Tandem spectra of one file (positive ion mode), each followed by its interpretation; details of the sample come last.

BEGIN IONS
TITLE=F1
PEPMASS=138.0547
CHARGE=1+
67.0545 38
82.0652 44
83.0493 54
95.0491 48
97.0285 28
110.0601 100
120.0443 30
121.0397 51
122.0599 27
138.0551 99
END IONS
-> Ion formula C7H8NO2+; adduct and structure open. It comes off at 1.2 min.

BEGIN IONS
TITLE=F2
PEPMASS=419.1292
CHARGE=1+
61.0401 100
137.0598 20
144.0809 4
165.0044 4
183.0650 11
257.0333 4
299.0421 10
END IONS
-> No annotation. It comes off at 1.2 min.

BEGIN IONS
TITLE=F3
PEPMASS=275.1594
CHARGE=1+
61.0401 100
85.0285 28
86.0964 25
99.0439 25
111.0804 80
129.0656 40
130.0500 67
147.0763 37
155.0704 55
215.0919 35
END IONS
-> C12H23N2O5+; most likely C12H22N2O5 as [M+H]+. No structure assigned. It comes off at 1.2 min.
Structure candidates for C12H22N2O5 [M+H]+, most likely first: N(2)-(3-hydroxy-3-methylhexanoyl)-glutamine, CCCC(C)(O)CC(=O)NC(CCC(N)=O)C(=O)O (6%) | 5-amino-2-(3-hydroxyheptanoylamino)-5-oxopentanoic acid, CCCCC(O)CC(=O)NC(CCC(N)=O)C(=O)O (in silico) (4%) | none of these (90%)

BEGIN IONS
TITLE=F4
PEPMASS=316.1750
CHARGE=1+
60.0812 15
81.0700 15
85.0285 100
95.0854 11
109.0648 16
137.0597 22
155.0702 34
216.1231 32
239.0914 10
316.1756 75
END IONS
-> Lipid: CAR 8:2;O2 (C15H25NO6, [M+H]+). It comes off at 1.2 min.

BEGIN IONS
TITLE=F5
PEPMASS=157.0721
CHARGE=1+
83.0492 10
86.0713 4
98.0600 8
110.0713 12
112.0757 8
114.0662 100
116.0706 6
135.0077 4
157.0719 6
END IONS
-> Ion formula C5H9N4O2+; adduct and structure open. It comes off at 1.2 min.

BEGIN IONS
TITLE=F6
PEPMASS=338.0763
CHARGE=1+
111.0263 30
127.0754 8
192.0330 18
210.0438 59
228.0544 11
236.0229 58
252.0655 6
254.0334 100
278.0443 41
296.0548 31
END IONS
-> Unknown. It comes off at 1.3 min.

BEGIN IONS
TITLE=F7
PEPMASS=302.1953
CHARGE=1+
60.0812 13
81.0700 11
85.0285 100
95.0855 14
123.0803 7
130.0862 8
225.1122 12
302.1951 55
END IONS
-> acylcarnitine; CAR 8:1;O; C15H27NO5; [M+H]+. Only the carbons, unsaturation and extra oxygens of the chain are known. It comes off at 1.3 min.

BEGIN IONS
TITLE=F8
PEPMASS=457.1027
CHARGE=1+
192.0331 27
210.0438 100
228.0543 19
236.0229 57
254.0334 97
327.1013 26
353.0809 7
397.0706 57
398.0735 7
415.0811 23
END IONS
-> Not annotated. It comes off at 1.3 min.

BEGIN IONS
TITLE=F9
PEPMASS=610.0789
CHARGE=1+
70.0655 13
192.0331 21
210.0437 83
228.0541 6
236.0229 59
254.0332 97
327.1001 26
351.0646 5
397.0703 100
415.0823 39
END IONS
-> No annotation. It comes off at 1.3 min.

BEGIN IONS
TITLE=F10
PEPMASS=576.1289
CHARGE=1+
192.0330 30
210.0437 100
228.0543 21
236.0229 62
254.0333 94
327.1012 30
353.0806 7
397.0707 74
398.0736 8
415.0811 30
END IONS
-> Unknown. It comes off at 1.3 min.

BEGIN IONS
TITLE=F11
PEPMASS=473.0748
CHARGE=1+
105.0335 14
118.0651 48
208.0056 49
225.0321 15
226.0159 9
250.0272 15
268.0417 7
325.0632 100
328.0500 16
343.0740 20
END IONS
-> Unassigned. It comes off at 1.3 min.

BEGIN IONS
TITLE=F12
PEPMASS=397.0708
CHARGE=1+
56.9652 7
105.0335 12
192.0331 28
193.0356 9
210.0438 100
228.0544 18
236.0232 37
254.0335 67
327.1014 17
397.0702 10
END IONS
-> No annotation. It comes off at 1.3 min.

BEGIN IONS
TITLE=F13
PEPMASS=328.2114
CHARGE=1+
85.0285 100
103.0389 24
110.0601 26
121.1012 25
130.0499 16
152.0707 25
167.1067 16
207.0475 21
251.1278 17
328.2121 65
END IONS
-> Lipid: CAR 10:2;O (C17H29NO5, [M+H]+). It comes off at 1.3 min.

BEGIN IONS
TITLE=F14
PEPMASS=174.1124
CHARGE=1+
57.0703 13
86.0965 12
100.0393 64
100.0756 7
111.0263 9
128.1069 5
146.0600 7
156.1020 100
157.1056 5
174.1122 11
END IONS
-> C8H16NO3+; most likely C8H15NO3 as [M+H]+. No structure assigned. It comes off at 1.4 min.
Structure candidates for C8H15NO3 [M+H]+, most likely first: 4-(butylamino)-4-oxobutanoic acid, CCCCNC(=O)CCC(=O)O (10%) | none of these (90%)

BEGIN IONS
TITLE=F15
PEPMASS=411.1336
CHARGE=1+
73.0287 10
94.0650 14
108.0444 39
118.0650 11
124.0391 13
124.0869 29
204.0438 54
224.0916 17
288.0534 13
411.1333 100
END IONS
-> C17H23N4O6S+; most likely C17H22N4O6S as [M+H]+. No structure assigned. It comes off at 1.4 min.
Structure candidates for C17H22N4O6S [M+H]+, most likely first: Cc1cc(C)nc(NS(=O)(=O)c2ccc(NC3OCC(O)C(O)C3O)cc2)n1 (in silico) (22%) | none of these (78%)

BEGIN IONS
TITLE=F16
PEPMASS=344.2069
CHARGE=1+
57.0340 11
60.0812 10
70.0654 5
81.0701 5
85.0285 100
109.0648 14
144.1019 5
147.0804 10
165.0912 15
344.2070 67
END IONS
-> Lipid: CAR 10:2;O2 (C17H29NO6, [M+H]+). It comes off at 1.5 min.

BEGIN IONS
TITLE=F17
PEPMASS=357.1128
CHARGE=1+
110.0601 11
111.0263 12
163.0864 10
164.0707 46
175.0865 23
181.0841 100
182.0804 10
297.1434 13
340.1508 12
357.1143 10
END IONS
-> No confident match or formula. It comes off at 1.5 min.

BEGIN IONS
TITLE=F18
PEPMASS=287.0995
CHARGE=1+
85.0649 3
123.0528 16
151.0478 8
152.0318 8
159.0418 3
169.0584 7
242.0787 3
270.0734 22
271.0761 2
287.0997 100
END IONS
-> C13H16N2O4, seen as [M+Na]+. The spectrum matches Phenylacetylglutamine, NC(=O)CCC(NC(=O)Cc1ccccc1)C(=O)O (MSI level 2). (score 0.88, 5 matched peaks). It comes off at 1.5 min.

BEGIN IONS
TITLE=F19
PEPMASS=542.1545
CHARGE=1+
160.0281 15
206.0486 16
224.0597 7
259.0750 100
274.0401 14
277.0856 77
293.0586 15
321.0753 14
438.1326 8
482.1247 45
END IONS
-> Unassigned. It comes off at 1.5 min.

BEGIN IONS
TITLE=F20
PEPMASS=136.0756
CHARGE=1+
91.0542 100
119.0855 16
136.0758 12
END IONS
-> Ion formula C8H10NO+; adduct and structure open. It comes off at 1.5 min.

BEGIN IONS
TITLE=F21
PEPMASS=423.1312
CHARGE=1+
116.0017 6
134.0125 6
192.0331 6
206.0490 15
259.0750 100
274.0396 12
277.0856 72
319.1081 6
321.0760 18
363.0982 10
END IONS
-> Not annotated. It comes off at 1.5 min.

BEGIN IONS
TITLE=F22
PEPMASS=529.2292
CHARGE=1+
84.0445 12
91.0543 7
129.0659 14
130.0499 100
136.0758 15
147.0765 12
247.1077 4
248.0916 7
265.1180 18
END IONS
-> Ion formula C26H33N4O8+; adduct and structure open. It comes off at 1.5 min.
Structure candidates for C13H16N2O4 [2M+H]+, most likely first: Phenylacetylglutamine, NC(=O)CCC(NC(=O)Cc1ccccc1)C(=O)O (30%) | none of these (70%)

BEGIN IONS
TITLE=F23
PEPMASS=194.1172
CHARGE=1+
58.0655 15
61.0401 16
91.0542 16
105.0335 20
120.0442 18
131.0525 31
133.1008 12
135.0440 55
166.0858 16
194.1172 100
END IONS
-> Ion formula C11H16NO2+; adduct and structure open. It comes off at 1.5 min.

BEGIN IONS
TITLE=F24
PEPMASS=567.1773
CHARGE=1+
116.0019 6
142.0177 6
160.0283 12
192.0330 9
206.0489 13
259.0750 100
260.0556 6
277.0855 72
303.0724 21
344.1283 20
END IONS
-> No confident match or formula. It comes off at 1.5 min.

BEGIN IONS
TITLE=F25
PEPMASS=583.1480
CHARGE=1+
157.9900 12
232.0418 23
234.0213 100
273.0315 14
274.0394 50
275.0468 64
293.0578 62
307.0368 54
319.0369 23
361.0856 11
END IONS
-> Unassigned. It comes off at 1.5 min.

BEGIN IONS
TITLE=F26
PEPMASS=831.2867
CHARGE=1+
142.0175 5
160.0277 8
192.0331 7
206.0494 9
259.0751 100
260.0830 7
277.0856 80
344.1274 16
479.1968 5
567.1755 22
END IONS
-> No confident match or formula. It comes off at 1.6 min.

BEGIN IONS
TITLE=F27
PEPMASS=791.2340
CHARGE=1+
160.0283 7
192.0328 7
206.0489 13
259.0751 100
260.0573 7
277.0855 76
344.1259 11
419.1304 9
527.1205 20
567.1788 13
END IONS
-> No confident match or formula. It comes off at 1.6 min.

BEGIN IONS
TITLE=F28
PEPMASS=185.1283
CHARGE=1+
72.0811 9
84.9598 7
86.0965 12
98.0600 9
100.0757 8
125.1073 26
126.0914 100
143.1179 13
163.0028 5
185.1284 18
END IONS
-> Ion formula C9H17N2O2+; adduct and structure open. It comes off at 1.6 min.

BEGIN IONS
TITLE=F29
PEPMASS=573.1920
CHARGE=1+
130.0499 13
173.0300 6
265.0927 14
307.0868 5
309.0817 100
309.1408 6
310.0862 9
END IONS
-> Unassigned. It comes off at 1.6 min.

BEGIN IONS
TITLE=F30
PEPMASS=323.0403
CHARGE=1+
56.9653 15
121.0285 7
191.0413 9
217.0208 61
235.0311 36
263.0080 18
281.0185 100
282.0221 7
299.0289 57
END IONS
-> Unassigned. It comes off at 1.6 min.

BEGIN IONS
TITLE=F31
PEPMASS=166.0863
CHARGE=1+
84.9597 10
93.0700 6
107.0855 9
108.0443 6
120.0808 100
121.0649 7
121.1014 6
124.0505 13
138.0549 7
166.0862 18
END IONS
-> C9H12NO2+; most likely C9H11NO2 as [M+H]+. No structure assigned. It comes off at 1.6 min.
Structure candidates for C9H11NO2 [M+H]+, most likely first: Phenylalanine, NC(Cc1ccccc1)C(=O)O (21%) | none of these (79%)

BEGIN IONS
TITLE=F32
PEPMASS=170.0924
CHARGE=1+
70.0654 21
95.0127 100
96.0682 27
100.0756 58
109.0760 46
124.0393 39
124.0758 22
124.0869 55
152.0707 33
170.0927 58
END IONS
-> C7H12N3O2+; most likely C7H11N3O2 as [M+H]+. No structure assigned. It comes off at 1.7 min.
Structure candidates, most likely first: 3-methylhistidine, C[n+]1c[nH]cc1CC(N)C(=O)O as [M+H]+ (7%) | 1-Methyl-L-histidine, Cn1cnc(CC(N)C(=O)O)c1 as [M+H]+ (6%) | none of these (87%)

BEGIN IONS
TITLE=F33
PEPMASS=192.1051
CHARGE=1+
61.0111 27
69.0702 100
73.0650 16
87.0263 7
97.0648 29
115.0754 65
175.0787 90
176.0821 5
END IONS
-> Ion formula C8H18NO2S+; adduct and structure open. It comes off at 1.7 min.

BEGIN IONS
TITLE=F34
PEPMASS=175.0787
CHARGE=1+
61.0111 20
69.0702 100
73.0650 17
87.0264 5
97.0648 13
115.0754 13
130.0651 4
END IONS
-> Ion formula C8H15O2S+; adduct and structure open. It comes off at 1.7 min.

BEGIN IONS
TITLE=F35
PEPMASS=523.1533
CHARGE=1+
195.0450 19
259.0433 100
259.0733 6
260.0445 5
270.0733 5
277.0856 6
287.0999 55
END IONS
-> Not annotated. It comes off at 1.7 min.

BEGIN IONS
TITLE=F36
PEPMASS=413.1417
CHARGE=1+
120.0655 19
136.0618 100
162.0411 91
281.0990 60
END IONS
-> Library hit: N6-Threonylcarbamoyladenosine; C15H20N6O8; [M+H]+; O1C(CO)C(O)C(O)C1n1cnc2c(NC(=O)NC(C(=O)O)C(C)O)ncnc21. It comes off at 1.7 min.

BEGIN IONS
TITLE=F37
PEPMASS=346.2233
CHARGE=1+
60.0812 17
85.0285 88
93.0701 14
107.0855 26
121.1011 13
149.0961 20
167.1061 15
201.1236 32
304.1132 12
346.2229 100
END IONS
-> CAR 10:1;O2, C17H31NO6, [M+H]+; acylcarnitine by its class-specific fragments. It comes off at 1.7 min.

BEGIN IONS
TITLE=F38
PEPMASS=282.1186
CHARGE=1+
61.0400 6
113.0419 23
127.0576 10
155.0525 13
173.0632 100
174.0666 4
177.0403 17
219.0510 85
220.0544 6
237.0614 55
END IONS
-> Unknown. It comes off at 1.7 min.

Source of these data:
Species: Homo sapiens
MS platform: Q Exactive
This injection: clinical group: no diabetes, overweight; material: urine; method: C18 RP-UHPLC, positive mode, Q Exactive
Dataset: IIN - Seed Urine Data
Keywords: Urine, Diabetes, Human
